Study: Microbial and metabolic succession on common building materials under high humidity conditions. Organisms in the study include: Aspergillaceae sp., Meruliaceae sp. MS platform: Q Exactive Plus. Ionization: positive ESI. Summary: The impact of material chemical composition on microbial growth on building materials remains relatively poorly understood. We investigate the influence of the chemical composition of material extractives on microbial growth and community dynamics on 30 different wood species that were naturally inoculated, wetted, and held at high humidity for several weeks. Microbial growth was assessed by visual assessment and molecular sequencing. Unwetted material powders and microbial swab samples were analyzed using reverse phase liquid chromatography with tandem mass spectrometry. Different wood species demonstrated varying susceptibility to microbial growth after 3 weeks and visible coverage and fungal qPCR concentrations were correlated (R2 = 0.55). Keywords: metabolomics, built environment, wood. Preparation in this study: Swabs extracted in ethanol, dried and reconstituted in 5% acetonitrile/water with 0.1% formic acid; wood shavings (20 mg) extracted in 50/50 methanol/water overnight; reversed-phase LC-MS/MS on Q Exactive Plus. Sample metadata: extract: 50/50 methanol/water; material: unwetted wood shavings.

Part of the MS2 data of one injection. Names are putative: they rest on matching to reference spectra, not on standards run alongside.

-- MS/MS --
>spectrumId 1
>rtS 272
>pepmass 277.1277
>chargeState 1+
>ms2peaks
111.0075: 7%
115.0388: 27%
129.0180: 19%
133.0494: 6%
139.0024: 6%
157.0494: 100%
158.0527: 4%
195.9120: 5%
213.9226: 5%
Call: [M+H]+, C12H20O7, CCOC(=O)CC(O)(CC(=O)OCC)C(=O)OCC, Triethyl citrate [level 2].
Assigned peaks: 157.0494 C7H9O4+ (C5H12O3 lost); 133.0494 C5H9O4+ (C7H12O3 lost); 129.0180 C5H5O4+ (C7H16O3 lost); 115.0388 C5H7O3+ (C7H14O4 lost); 111.0075 C5H3O3+ (C7H18O4 lost)

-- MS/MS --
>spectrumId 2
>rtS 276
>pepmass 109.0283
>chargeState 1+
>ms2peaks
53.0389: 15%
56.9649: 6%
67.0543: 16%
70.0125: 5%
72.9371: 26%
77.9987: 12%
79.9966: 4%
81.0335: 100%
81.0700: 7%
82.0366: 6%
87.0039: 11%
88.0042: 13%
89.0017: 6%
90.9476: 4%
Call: Composition C6H5O2+; not identified further. Estimated probability 0.96.
Assigned peaks: 81.0335 C5H5O+ (CO lost); 53.0389 C4H5+ (C2O2 lost)
Structure candidates, most likely first: 1,4-benzoquinone, O=C1C=CC(=O)C=C1 as [M+H]+: 0.13; 1,2-Benzoquinone, O=C1C=CC=CC1=O as [M+H]+: 0.13; Pyrogallol, Oc1cccc(O)c1O as [M+H-H2O]+: 0.04; Hydroxyquinol, Oc1ccc(O)c(O)c1 as [M+H-H2O]+: 0.04; something else: 0.66

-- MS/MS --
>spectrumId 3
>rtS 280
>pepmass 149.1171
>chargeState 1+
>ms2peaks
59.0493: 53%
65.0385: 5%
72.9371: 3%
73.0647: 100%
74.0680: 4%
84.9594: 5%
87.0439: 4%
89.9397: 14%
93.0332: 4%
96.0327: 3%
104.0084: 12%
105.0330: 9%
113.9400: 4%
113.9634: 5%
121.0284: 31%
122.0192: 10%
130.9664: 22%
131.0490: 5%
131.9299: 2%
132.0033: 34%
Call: C7H17O3+; most likely C7H16O3 as [M+H]+. No structure assigned. Estimated probability 0.98.
Assigned peaks: 87.0439 C4H7O2+ (C3H10O lost); 73.0647 C4H9O+ (C3H8O2 lost); 65.0385 C5H5+ (C2H12O3 lost); 59.0493 C3H7O+ (C4H10O2 lost)

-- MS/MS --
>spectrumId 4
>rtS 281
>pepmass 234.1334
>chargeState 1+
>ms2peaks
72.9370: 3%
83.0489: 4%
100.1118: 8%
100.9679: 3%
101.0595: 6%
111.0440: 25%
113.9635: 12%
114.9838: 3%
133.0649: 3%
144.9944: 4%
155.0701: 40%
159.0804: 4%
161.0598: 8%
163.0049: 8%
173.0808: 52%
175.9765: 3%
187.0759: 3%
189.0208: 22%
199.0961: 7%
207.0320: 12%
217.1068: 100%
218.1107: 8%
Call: Composition C10H20NO5+; not identified further. Estimated probability 1.00.
Assigned peaks: 217.1068 C10H17O5+ (NH3 lost); 199.0961 C10H15O4+ (H2O + NH3 lost); 173.0808 C8H13O4+ (C2H7NO lost); 155.0701 C8H11O3+ (C2H9NO2 lost); 111.0440 C6H7O2+ (C4H13NO3 lost); 101.0595 C5H9O2+ (C5H11NO3 lost)

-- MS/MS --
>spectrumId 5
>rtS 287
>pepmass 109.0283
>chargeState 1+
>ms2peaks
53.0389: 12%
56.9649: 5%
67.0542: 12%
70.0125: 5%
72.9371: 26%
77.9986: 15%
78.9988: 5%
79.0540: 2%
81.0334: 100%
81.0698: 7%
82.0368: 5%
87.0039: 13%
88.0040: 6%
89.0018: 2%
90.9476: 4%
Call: Composition C6H5O2+; not identified further. May be an in-source fragment. Estimated probability 0.98.
Assigned peaks: 81.0334 C5H5O+ (CO lost); 53.0389 C4H5+ (C2O2 lost)

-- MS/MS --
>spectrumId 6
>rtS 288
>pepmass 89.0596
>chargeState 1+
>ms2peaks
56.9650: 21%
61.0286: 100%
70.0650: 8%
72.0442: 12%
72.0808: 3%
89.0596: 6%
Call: Composition C4H9O2+; not identified further. May be an in-source fragment. Estimated probability 0.98.
Assigned peaks: 89.0596 precursor; 61.0286 C2H5O2+ (C2H4 lost)

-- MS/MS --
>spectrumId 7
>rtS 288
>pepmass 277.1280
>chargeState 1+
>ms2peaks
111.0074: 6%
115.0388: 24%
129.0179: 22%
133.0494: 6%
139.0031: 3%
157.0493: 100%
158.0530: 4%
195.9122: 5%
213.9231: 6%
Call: [M+H]+ of Triethyl citrate (C12H20O7); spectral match. CCOC(=O)CC(O)(CC(=O)OCC)C(=O)OCC.
Assigned peaks: 157.0493 C7H9O4+ (C5H12O3 lost); 133.0494 C5H9O4+ (C7H12O3 lost); 129.0179 C5H5O4+ (C7H16O3 lost); 115.0388 C5H7O3+ (C7H14O4 lost); 111.0074 C5H3O3+ (C7H18O4 lost)

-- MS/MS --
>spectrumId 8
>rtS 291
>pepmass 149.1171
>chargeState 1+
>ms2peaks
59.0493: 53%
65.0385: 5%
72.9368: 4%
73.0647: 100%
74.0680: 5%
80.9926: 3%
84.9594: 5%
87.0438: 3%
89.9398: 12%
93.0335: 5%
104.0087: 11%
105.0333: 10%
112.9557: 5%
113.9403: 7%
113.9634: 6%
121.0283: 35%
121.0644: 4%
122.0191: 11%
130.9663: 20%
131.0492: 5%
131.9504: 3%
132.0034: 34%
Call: C7H17O3+; most likely C7H16O3 as [M+H]+. No structure assigned. Estimated probability 0.98.
Assigned peaks: 73.0647 C4H9O+ (C3H8O2 lost); 65.0385 C5H5+ (C2H12O3 lost); 59.0493 C3H7O+ (C4H10O2 lost)

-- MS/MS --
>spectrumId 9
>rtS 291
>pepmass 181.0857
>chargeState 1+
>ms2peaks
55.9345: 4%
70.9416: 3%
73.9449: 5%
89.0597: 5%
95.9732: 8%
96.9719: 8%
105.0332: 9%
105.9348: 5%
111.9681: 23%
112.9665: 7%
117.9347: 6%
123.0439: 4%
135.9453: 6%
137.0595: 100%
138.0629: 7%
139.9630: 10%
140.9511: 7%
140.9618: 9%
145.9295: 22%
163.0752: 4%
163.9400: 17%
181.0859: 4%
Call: Composition C10H13O3+; not identified further. Estimated probability 1.00.
Assigned peaks: 181.0859 precursor; 163.0752 C10H11O2+ (H2O lost); 137.0595 C8H9O2+ (C2H4O lost); 123.0439 C7H7O2+ (C3H6O lost); 105.0332 C7H5O+ (C3H8O2 lost); 89.0597 C4H9O2+ (C6H4O lost)
Structure candidates for C10H12O3 [M+H]+, most likely first: Coniferyl alcohol, COc1cc(C=CCO)ccc1O: 0.11; something else: 0.89

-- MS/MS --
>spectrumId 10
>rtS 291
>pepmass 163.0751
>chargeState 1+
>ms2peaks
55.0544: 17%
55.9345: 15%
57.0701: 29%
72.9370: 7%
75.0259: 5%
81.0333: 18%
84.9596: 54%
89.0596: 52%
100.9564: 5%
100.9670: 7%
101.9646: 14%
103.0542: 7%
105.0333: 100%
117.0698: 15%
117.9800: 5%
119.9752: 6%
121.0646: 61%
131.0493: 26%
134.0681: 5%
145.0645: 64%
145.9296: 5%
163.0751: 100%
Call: Composition C10H11O2+; not identified further. Estimated probability 1.00.
Assigned peaks: 163.0751 precursor; 145.0645 C10H9O+ (H2O lost); 131.0493 C9H7O+ (CH4O lost); 121.0646 C8H9O+ (C2H2O lost); 117.0698 C9H9+ (CH2O2 lost); 105.0333 C7H5O+ (C3H6O lost); 103.0542 C8H7+ (C2H4O2 lost); 81.0333 C5H5O+ (C5H6O lost); 55.0544 C4H7+ (C6H4O2 lost)

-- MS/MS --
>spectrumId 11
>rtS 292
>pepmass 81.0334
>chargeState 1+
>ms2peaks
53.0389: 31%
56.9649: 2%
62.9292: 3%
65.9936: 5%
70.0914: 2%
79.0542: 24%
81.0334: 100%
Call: Composition C5H5O+; not identified further. May be an in-source fragment. Estimated probability 0.97.
Assigned peaks: 81.0334 precursor; 53.0389 C4H5+ (CO lost)

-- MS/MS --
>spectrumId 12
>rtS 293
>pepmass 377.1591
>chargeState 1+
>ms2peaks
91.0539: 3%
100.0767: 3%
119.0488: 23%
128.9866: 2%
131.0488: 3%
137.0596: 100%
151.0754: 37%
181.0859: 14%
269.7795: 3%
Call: Composition C20H25O7+; not identified further. Estimated probability 1.00.
Assigned peaks: 181.0859 C10H13O3+ (C10H12O4 lost); 151.0754 C9H11O2+; 137.0596 C8H9O2+; 119.0488 C8H7O+

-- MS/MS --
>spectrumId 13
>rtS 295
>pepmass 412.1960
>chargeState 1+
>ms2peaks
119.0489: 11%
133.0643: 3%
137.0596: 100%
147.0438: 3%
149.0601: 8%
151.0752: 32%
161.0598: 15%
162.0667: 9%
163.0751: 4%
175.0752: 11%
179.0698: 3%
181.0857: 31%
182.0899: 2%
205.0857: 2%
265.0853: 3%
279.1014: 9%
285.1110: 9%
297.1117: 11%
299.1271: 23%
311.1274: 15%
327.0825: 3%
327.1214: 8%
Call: C20H30NO8+; most likely C20H26O8 as [M+NH4]+. No structure assigned. Estimated probability 0.99.
Assigned peaks: 327.1214 C19H19O5+ (CH11NO3 lost); 311.1274 C19H19O4+ (CH11NO4 lost); 299.1271 C18H19O4+ (C2H11NO4 lost); 297.1117 C18H17O4+ (C2H13NO4 lost); 285.1110 C17H17O4+ (C3H13NO4 lost); 279.1014 C18H15O3+ (C2H15NO5 lost); 181.0857 C10H13O3+; 175.0752 C11H11O2+; 161.0598 C10H9O2+; 151.0752 C9H11O2+; 149.0601 C9H9O2+; 137.0596 C8H9O2+; 119.0489 C8H7O+

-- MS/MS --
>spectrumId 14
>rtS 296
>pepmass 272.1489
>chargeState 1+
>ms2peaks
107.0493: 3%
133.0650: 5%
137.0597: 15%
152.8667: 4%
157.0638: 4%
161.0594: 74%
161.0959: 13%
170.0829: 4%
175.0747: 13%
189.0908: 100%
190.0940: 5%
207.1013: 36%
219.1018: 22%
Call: Composition C13H22NO5+; not identified further. Estimated probability 0.96.
Assigned peaks: 219.1018 C13H15O3+ (2 H2O + NH3 lost); 207.1013 C12H15O3+ (CH7NO2 lost); 189.0908 C12H13O2+ (CH9NO3 lost); 175.0747 C11H11O2+ (C2H11NO3 lost); 161.0959 C11H13O+ (C2H9NO4 lost); 161.0594 C10H9O2+ (C3H13NO3 lost); 157.0638 C11H9O+ (C2H13NO4 lost); 137.0597 C8H9O2+ (C5H13NO3 lost); 133.0650 C9H9O+ (C4H13NO4 lost)

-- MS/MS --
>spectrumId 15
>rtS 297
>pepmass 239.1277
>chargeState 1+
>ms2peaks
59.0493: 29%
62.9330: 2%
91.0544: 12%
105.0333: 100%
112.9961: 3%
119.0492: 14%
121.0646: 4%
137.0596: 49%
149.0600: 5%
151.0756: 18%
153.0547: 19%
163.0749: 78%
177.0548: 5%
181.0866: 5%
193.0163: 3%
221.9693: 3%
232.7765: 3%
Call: C13H19O4+; most likely C13H18O4 as [M+H]+. No structure assigned. Estimated probability 0.93.
Assigned peaks: 181.0866 C10H13O3+ (C3H6O lost); 177.0548 C10H9O3+ (C3H10O lost); 163.0749 C10H11O2+ (C3H8O2 lost); 153.0547 C8H9O3+ (C5H10O lost); 151.0756 C9H11O2+ (C4H8O2 lost); 149.0600 C9H9O2+ (C4H10O2 lost); 137.0596 C8H9O2+ (C5H10O2 lost); 119.0492 C8H7O+ (C5H12O3 lost); 105.0333 C7H5O+ (C6H14O3 lost); 91.0544 C7H7+ (C6H12O4 lost); 59.0493 C3H7O+ (C10H12O3 lost)
Structure candidates for C13H18O4 [M+H]+, most likely first: 2-[2-(2-methoxyethoxy)ethoxy]-1-phenylethanone, COCCOCCOCC(=O)c1ccccc1: 0.14; 1-(2-hydroxypropoxy)propan-2-yl benzoate, CC(O)COCC(C)OC(=O)c1ccccc1: 0.09; something else: 0.77

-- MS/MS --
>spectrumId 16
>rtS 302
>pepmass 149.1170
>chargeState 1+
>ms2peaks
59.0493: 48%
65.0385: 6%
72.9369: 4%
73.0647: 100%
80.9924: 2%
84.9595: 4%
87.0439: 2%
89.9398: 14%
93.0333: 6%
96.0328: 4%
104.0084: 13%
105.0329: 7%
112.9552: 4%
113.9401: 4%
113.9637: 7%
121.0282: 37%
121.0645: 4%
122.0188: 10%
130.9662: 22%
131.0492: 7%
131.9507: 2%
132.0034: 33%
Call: C7H17O3+; most likely C7H16O3 as [M+H]+. No structure assigned. Estimated probability 0.98.
Assigned peaks: 73.0647 C4H9O+ (C3H8O2 lost); 65.0385 C5H5+ (C2H12O3 lost); 59.0493 C3H7O+ (C4H10O2 lost)

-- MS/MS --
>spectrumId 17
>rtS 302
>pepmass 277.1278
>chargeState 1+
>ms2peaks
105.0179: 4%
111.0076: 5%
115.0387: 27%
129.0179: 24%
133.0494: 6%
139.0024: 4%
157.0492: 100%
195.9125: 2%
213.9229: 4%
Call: Level 2: Triethyl citrate | C12H20O7 | [M+H]+ | CCOC(=O)CC(O)(CC(=O)OCC)C(=O)OCC.
Assigned peaks: 157.0492 C7H9O4+ (C5H12O3 lost); 133.0494 C5H9O4+ (C7H12O3 lost); 129.0179 C5H5O4+ (C7H16O3 lost); 115.0387 C5H7O3+ (C7H14O4 lost); 111.0076 C5H3O3+ (C7H18O4 lost); 105.0179 C3H5O4+ (C9H16O3 lost)

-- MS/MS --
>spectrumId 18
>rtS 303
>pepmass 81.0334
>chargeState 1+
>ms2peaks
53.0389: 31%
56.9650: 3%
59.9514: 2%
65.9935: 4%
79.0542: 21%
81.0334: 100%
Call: Composition C5H5O+; not identified further. Estimated probability 0.97.
Assigned peaks: 81.0334 precursor; 53.0389 C4H5+ (CO lost)

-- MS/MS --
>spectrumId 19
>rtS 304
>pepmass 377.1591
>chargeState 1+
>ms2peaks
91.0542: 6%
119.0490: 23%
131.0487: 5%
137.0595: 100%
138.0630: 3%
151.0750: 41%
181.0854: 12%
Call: Composition C20H25O7+; not identified further. Estimated probability 1.00.
Assigned peaks: 181.0854 C10H13O3+ (C10H12O4 lost); 151.0750 C9H11O2+; 137.0595 C8H9O2+; 131.0487 C9H7O+; 119.0490 C8H7O+; 91.0542 C7H7+

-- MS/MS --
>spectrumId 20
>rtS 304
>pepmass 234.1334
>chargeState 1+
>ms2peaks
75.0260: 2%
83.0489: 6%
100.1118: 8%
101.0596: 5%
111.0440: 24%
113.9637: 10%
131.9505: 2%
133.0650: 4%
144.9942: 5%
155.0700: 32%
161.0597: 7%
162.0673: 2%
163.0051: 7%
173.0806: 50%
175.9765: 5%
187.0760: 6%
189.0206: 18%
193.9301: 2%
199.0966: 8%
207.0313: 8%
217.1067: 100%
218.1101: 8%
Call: Composition C10H20NO5+; not identified further. Estimated probability 1.00.
Assigned peaks: 217.1067 C10H17O5+ (NH3 lost); 199.0966 C10H15O4+ (H2O + NH3 lost); 173.0806 C8H13O4+ (C2H7NO lost); 155.0700 C8H11O3+ (C2H9NO2 lost); 133.0650 C9H9O+ (CH11NO4 lost); 111.0440 C6H7O2+ (C4H13NO3 lost); 101.0596 C5H9O2+ (C5H11NO3 lost); 83.0489 C5H7O+ (C5H13NO4 lost)
